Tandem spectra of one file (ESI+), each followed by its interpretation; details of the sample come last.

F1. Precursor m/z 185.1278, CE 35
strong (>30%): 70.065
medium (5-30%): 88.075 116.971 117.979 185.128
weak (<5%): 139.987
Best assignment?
Likely formula C9H16N2O2 ([M+H]+, ion C9H17N2O2+). Likely class: Carboxylic acids and derivatives. Elutes at 461 s.
Peaks:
  70.065 C4H8N+ (loss of C5H9NO2)
  88.075 C4H10NO+ (loss of C5H7NO)
  185.128 C9H17N2O2+ (precursor)
Structure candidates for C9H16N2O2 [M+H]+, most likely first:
  morpholin-4-yl(pyrrolidin-2-yl)methanone, O=C(C1CCCN1)N1CCOCC1: 0.28
  none of these: 0.72

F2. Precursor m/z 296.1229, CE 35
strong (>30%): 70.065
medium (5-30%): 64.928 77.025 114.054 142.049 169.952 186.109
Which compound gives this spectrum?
The ion is C13H18N3O5+. Elutes at 462 s.
Peaks:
  70.065 C4H8N+
  114.054 C5H8NO2+ (loss of C8H10N2O3)
  142.049 C6H8NO3+ (loss of C7H10N2O2)

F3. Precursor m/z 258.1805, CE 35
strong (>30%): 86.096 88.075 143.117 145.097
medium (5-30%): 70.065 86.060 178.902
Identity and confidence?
Likely formula C12H23N3O3 ([M+H]+, ion C12H24N3O3+). Likely class: Carboxylic acids and derivatives. Elutes at 471 s.
Peaks:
  70.065 C4H8N+ (loss of C8H16N2O3)
  86.060 C4H8NO+ (loss of C8H16N2O2)
  86.096 C5H12N+ (loss of C7H12N2O3)
  88.075 C4H10NO+ (loss of C8H14N2O2)
  143.117 C7H15N2O+ (loss of C5H9NO2)
  145.097 C6H13N2O2+ (loss of C6H11NO)
Structure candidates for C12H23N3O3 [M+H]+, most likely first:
  CC(C)CC(N)C(=O)NCC(=O)N1CCOCC1 (in silico): 0.14
  2-amino-3-methyl-N-(2-morpholin-4-yl-2-oxoethyl)pentanamide, CCC(C)C(N)C(=O)NCC(=O)N1CCOCC1: 0.04
  none of these: 0.82

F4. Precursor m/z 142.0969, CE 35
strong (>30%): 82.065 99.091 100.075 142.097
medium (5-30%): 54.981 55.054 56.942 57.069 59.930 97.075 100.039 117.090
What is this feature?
The ion is C6H12N3O+. Elutes at 477 s.
Peaks:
  55.054 C4H7+ (loss of C2H5N3O)
  57.069 C4H9+ (loss of C2H3N3O)
  82.065 C5H8N+ (loss of CH4N2O)
  97.075 C5H9N2+ (loss of CH3NO)
  99.091 C5H11N2+ (loss of HNCO)
  100.075 C5H10NO+ (loss of CH2N2)
  142.097 C6H12N3O+ (precursor)

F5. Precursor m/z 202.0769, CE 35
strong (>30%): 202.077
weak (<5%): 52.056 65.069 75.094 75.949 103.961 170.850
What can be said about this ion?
Not annotated. Elutes at 478 s.

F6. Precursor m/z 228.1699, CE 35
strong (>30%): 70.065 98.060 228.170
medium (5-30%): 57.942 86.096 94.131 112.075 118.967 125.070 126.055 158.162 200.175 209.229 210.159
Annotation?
Likely formula C11H21N3O2 ([M+H]+, ion C11H22N3O2+). Likely class: Carboxylic acids and derivatives. Elutes at 480 s.
Peaks:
  70.065 C4H8N+ (loss of C7H14N2O2)
  86.096 C5H12N+ (loss of C6H10N2O2)
  98.060 C5H8NO+ (loss of C6H14N2O)
  112.075 C6H10NO+ (loss of C5H12N2O)
  125.070 C6H9N2O+ (loss of C5H13NO)
  126.055 C6H8NO2+ (loss of C5H14N2)
  200.175 C10H22N3O+ (loss of CO)
  210.159 C11H20N3O+ (loss of H2O)
  228.170 C11H22N3O2+ (precursor)
Structure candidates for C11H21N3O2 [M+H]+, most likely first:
  NCCCCCNC(=O)C1CCCN1C=O (in silico): 0.20
  none of these: 0.80

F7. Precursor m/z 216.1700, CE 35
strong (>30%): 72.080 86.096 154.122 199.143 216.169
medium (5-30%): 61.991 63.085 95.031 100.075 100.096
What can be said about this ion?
Likely formula C10H21N3O2 ([M+H]+, ion C10H22N3O2+). Likely class: Carboxylic acids and derivatives. Elutes at 480 s.
Peaks:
  72.080 C4H10N+ (loss of C6H12N2O2)
  86.096 C5H12N+ (loss of C5H10N2O2)
  100.075 C5H10NO+ (loss of C5H12N2O)
  154.122 C9H16NO+ (loss of CH6N2O)
  199.143 C10H19N2O2+ (loss of NH3)
  216.169 C10H22N3O2+ (precursor)

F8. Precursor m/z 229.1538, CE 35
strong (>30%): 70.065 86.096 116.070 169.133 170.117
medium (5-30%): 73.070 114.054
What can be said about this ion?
Likely formula C11H20N2O3 ([M+H]+, ion C11H21N2O3+). Likely class: Carboxylic acids and derivatives. Elutes at 482 s.
Peaks:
  70.065 C4H8N+ (loss of C7H13NO3)
  86.096 C5H12N+ (loss of C6H9NO3)
  114.054 C5H8NO2+ (loss of C6H13NO)
  116.070 C5H10NO2+ (loss of C6H11NO)
  169.133 C9H17N2O+ (loss of C2H4O2)
  170.117 C9H16NO2+ (loss of C2H5NO)

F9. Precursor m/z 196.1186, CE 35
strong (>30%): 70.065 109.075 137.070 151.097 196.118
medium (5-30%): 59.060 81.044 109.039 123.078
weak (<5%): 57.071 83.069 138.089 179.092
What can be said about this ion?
Likely formula C8H13N5O ([M+H]+, ion C8H14N5O+). Elutes at 483 s.
Peaks:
  59.060 C2H7N2+ (loss of C6H7N3O)
  70.065 C4H8N+ (loss of C4H6N4O)
  81.044 C4H5N2+ (loss of C4H9N3O)
  109.039 C5H5N2O+ (loss of C3H9N3)
  109.075 C6H9N2+ (loss of C2H5N3O)
  123.078 C6H9N3+•
  137.070 C7H9N2O+ (loss of CH5N3)
  151.097 C7H11N4+ (loss of CH3NO)
  196.118 C8H14N5O+ (precursor)

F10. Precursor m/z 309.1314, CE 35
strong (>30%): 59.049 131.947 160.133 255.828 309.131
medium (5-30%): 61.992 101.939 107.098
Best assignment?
Likely formula C12H22N4O3 ([M+K]+, ion C12H22KN4O3+). Likely class: Carboxylic acids and derivatives. This ion alone may not settle the call. Elutes at 485 s.
Peaks:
  59.049 C3H7O+
  160.133 C8H18NO2+ (loss of C4H4KN3O)
  309.131 C12H22KN4O3+ (precursor)

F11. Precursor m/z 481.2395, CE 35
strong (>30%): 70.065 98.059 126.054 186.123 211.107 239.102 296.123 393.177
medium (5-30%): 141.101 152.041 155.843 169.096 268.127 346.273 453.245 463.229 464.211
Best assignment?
Likely formula C21H32N6O7 ([M+H]+, ion C21H33N6O7+). Elutes at 494 s.
Peaks:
  70.065 C4H8N+
  98.059 C5H8NO+
  126.054 C6H8NO2+
  141.101 C7H13N2O+
  169.096 C8H13N2O2+
  186.123 C8H16N3O2+
  211.107 C10H15N2O3+
  268.127 C12H18N3O4+
  296.123 C13H18N3O5+ (loss of C8H15N3O2)
  453.245 C20H33N6O6+ (loss of CO)
  464.211 C21H30N5O7+ (loss of NH3)
Structure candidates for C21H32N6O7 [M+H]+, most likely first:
  CC(NC(=O)C1CCCN1C(=O)CNC(=O)C1CC(O)CN1C(=O)C1CCCN1C=O)C(N)=O (in silico): 0.22
  none of these: 0.78

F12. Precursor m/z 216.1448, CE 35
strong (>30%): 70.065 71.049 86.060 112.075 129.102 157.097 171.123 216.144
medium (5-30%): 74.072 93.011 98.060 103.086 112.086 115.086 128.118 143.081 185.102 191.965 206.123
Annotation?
Likely formula C8H17N5O2 ([M+H]+, ion C8H18N5O2+). Likely class: Carboxylic acids and derivatives. Elutes at 504 s.
Peaks:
  70.065 C4H8N+ (loss of C4H10N4O2)
  71.049 C4H7O+ (loss of C4H11N5O)
  86.060 C4H8NO+ (loss of C4H10N4O)
  98.060 C5H8NO+ (loss of C3H10N4O)
  103.086 C4H11N2O+ (loss of C4H7N3O)
  112.075 C6H10NO+ (loss of C2H8N4O)
  112.086 C5H10N3+ (loss of C3H8N2O2)
  115.086 C5H11N2O+ (loss of C3H7N3O)
  128.118 C6H14N3+ (loss of C2H4N2O2)
  129.102 C6H13N2O+ (loss of C2H5N3O)
  143.081 C6H11N2O2+ (loss of C2H7N3)
  157.097 C7H13N2O2+ (loss of CH5N3)
  171.123 C7H15N4O+ (loss of CH3NO)
  185.102 C7H13N4O2+ (loss of CH5N)
  216.144 C8H18N5O2+ (precursor)
Structure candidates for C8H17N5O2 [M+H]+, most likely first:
  CNC(=O)C(CCCNC(=N)N)NC=O (in silico): 0.12
  2-acetamido-5-(diaminomethylideneamino)pentanamide, CC(=O)NC(CCCN=C(N)N)C(N)=O: 0.11
  none of these: 0.77

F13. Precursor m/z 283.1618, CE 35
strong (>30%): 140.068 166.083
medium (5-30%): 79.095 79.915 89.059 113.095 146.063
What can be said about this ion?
The ion is C12H24N2NaO4+. This ion alone may not settle the call. Elutes at 506 s.
Peaks:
  89.059 C4H9O2+ (loss of C8H15N2NaO2)
  113.095 C7H13O+ (loss of C5H11N2NaO3)
  140.068 C5H11NNaO2+ (loss of C7H13NO2)
  166.083 C7H13NNaO2+ (loss of C5H11NO2)

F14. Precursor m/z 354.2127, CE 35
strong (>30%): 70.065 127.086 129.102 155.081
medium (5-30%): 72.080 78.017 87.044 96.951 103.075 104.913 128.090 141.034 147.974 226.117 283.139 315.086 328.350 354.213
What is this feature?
Likely formula C16H27N5O4 ([M+H]+, ion C16H28N5O4+). Elutes at 507 s.
Peaks:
  70.065 C4H8N+
  72.080 C4H10N+
  78.017 CH4NO3+
  87.044 C4H7O2+
  103.075 C5H11O2+
  127.086 C6H11N2O+
  129.102 C6H13N2O+
  155.081 C7H11N2O2+ (loss of C9H17N3O2)
  226.117 C10H16N3O3+ (loss of C6H12N2O)
  283.139 C12H19N4O4+ (loss of C4H9N)
  354.213 C16H28N5O4+ (precursor)
Structure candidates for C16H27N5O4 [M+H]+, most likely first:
  CC(NC(=O)C1CCCN1C(=O)CN)C(=O)NCC(=O)N1CCCC1 (in silico): 0.09
  CNC(=O)C1CCCN1C(=O)C(C)NC(=O)C1CCCN1C(=O)CN (in silico): 0.03
  none of these: 0.88

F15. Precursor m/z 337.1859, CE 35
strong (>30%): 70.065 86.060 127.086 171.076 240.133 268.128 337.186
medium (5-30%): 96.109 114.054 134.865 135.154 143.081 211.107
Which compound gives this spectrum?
Likely formula C16H24N4O4 ([M+H]+, ion C16H25N4O4+). Likely class: Carboxylic acids and derivatives. Elutes at 510 s.
Peaks:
  70.065 C4H8N+
  86.060 C4H8NO+
  114.054 C5H8NO2+
  127.086 C6H11N2O+
  143.081 C6H11N2O2+ (loss of C10H14N2O2)
  171.076 C7H11N2O3+ (loss of C9H14N2O)
  211.107 C10H15N2O3+ (loss of C6H10N2O)
  240.133 C11H18N3O3+ (loss of C5H7NO)
  268.128 C12H18N3O4+ (loss of C4H7N)
  337.186 C16H25N4O4+ (precursor)

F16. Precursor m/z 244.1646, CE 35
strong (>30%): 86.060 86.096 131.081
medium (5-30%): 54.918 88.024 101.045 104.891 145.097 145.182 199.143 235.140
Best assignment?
Likely formula C11H21N3O3 ([M+H]+, ion C11H22N3O3+). Likely class: Carboxylic acids and derivatives. Elutes at 511 s.
Peaks:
  86.060 C4H8NO+ (loss of C7H14N2O2)
  86.096 C5H12N+ (loss of C6H10N2O3)
  131.081 C5H11N2O2+ (loss of C6H11NO)
  145.097 C6H13N2O2+ (loss of C5H9NO)
  199.143 C10H19N2O2+ (loss of CH3NO)
Structure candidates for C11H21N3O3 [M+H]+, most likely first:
  CCC(C)C(N)C(=O)N1CC(O)CC1C(N)=O: 0.07
  CC(C)CC(N)C(=O)N1CC(O)CC1C(N)=O (in silico): 0.03
  none of these: 0.90

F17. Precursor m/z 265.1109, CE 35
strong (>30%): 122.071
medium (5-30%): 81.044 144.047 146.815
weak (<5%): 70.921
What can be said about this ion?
The ion is C12H17N4OS+. Likely class: Diazines. Elutes at 517 s.
Peaks:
  81.044 C4H5N2+ (loss of C8H12N2OS)
  122.071 C6H8N3+ (loss of C6H9NOS)
  144.047 C6H10NOS+ (loss of C6H7N3)

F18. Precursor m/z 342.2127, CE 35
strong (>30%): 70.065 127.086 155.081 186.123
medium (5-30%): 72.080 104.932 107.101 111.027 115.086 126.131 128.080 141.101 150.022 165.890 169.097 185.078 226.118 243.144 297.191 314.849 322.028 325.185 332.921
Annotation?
Likely formula C15H27N5O4 ([M+H]+, ion C15H28N5O4+). Likely class: Polypeptides. Elutes at 518 s.
Peaks:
  70.065 C4H8N+
  72.080 C4H10N+
  115.086 C5H11N2O+
  127.086 C6H11N2O+
  128.080 C5H10N3O+
  141.101 C7H13N2O+
  155.081 C7H11N2O2+ (loss of C8H17N3O2)
  169.097 C8H13N2O2+ (loss of C7H15N3O2)
  186.123 C8H16N3O2+ (loss of C7H12N2O2)
  226.118 C10H16N3O3+ (loss of C5H12N2O)
  243.144 C10H19N4O3+ (loss of C5H9NO)
  297.191 C14H25N4O3+ (loss of CH3NO)
  325.185 C15H25N4O4+ (loss of NH3)

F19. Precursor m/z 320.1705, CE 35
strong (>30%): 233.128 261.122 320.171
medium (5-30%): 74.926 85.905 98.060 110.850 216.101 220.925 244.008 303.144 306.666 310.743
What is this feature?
Likely formula C15H21N5O3 ([M+H]+, ion C15H22N5O3+). Elutes at 522 s.
Peaks:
  98.060 C5H8NO+
  216.101 C13H14NO2+ (loss of C2H8N4O)
  233.128 C13H17N2O2+ (loss of C2H5N3O)
  261.122 C14H17N2O3+ (loss of CH5N3)
  303.144 C15H19N4O3+ (loss of NH3)
  320.171 C15H22N5O3+ (precursor)
Structure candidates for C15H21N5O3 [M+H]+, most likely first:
  N=C(N)NCCCC1NC(=O)C(Cc2ccc(O)cc2)NC1=O: 0.48
  none of these: 0.52

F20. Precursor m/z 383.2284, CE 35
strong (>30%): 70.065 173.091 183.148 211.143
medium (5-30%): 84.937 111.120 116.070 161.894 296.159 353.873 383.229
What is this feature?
Likely formula C18H30N4O5 ([M+H]+, ion C18H31N4O5+). Likely class: Polypeptides. Elutes at 523 s.
Peaks:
  70.065 C4H8N+
  116.070 C5H10NO2+
  173.091 C7H13N2O3+
  183.148 C10H19N2O+
  211.143 C11H19N2O2+ (loss of C7H12N2O3)
  296.159 C14H22N3O4+ (loss of C4H9NO)
  383.229 C18H31N4O5+ (precursor)
Structure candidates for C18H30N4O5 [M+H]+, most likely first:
  CCC(C)C(NC(=O)C1CCCN1)C(=O)NCC(=O)N1CCCC1C(=O)O (in silico): 0.07
  CC(C)CC(NC(=O)C1CCCN1)C(=O)NCC(=O)N1CCCC1C(=O)O (in silico): 0.06
  none of these: 0.87

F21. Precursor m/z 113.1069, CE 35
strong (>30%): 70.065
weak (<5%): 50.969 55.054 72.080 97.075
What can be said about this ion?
Likely formula C6H12N2 ([M+H]+, ion C6H13N2+). Elutes at 524 s.
Peaks:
  70.065 C4H8N+ (loss of C2H5N)
  97.075 C5H9N2+ (loss of CH4)
Structure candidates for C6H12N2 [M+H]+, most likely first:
  2,4,5-trimethyl-2,3-dihydro-1H-imidazole, CC1=C(C)NC(C)N1: 0.17
  5,6-dimethyl-1,2,3,6-tetrahydropyrazine, CC1=NCCNC1C: 0.03
  none of these: 0.80

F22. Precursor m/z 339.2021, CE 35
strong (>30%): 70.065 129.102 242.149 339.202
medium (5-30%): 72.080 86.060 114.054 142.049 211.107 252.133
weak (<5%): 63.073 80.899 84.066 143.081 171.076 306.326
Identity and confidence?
Likely formula C16H26N4O4 ([M+H]+, ion C16H27N4O4+). Likely class: Carboxylic acids and derivatives. Elutes at 525 s.
Peaks:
  70.065 C4H8N+
  72.080 C4H10N+
  86.060 C4H8NO+
  114.054 C5H8NO2+
  129.102 C6H13N2O+
  142.049 C6H8NO3+ (loss of C10H19N3O)
  171.076 C7H11N2O3+ (loss of C9H16N2O)
  211.107 C10H15N2O3+ (loss of C6H12N2O)
  242.149 C11H20N3O3+ (loss of C5H7NO)
  252.133 C12H18N3O3+ (loss of C4H9NO)
  339.202 C16H27N4O4+ (precursor)

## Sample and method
Organism or sample type: Homo sapiens
Mass spectrometer: Obitrap ID-X Tribrid
This injection: time: 834 days post-mortem; method: HILIC, positive ESI, metabolomics; material: tibial bone; clinical group: deceased body donor; decomposition stage: Skeletonised
Data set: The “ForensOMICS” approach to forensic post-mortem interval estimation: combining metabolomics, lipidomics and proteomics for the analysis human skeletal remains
